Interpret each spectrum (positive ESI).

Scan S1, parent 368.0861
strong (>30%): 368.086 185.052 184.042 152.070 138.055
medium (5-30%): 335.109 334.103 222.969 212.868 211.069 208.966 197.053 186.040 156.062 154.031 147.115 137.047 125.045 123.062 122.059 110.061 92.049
Level 3: C16H15F2N3O3S | [M+H]+ | Pantoprazole sulfide or isomer | COc1ccnc(CSc2nc3cc(OC(F)F)ccc3[nH]2)c1OC. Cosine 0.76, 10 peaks. RT = 5.0 min.
Peak formulas, by exact mass: 92.049: C6H6N+ | 185.052: C8H7F2N2O+ | 368.086: precursor

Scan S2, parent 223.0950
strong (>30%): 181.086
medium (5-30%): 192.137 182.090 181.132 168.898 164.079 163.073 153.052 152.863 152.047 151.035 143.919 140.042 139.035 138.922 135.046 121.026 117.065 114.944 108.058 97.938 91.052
Ion formula C12H15O4+; adduct and structure open. RT = 6.1 min.
Peak formulas, by exact mass: 181.086: C10H13O3+ loss of C2H2O
Structure candidates for C12H16O5 [M+H-H2O]+, most likely first: CMPF, CCCc1oc(CCC(=O)O)c(C(=O)O)c1C (0.30) | other (0.70)

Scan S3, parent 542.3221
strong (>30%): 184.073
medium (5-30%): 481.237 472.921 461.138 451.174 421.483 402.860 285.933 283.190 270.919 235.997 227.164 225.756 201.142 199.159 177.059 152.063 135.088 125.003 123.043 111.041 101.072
Ion formula C28H49NO7P+; adduct and structure open. Class: Glycerophospholipids. RT = 8.1 min.
Peak formulas, by exact mass: 123.043: C7H7O2+ | 184.073: C5H15NO4P+ | 227.164: C13H23O3+ | 283.190: C16H27O4+

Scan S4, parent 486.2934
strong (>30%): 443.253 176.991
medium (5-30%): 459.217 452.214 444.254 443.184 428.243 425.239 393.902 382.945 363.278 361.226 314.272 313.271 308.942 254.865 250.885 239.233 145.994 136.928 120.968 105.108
Ion formula C23H46NNaO6P+; adduct and structure open. RT = 9.1 min.
Peak formulas, by exact mass: 120.968: C2H2O4P+ | 176.991: C3H7NaO5P+ | 313.271: C19H37O3+ | 425.239: C21H39NaO5P+ loss of C2H7NO | 443.253: C21H41NaO6P+ loss of C2H5N

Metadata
Sample origin: Homo sapiens
Acquired on: maXis
Study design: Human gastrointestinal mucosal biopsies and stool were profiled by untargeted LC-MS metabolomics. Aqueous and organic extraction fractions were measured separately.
Method: aqueous extract, maXis
Material: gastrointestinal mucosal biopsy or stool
Title: Human dataset
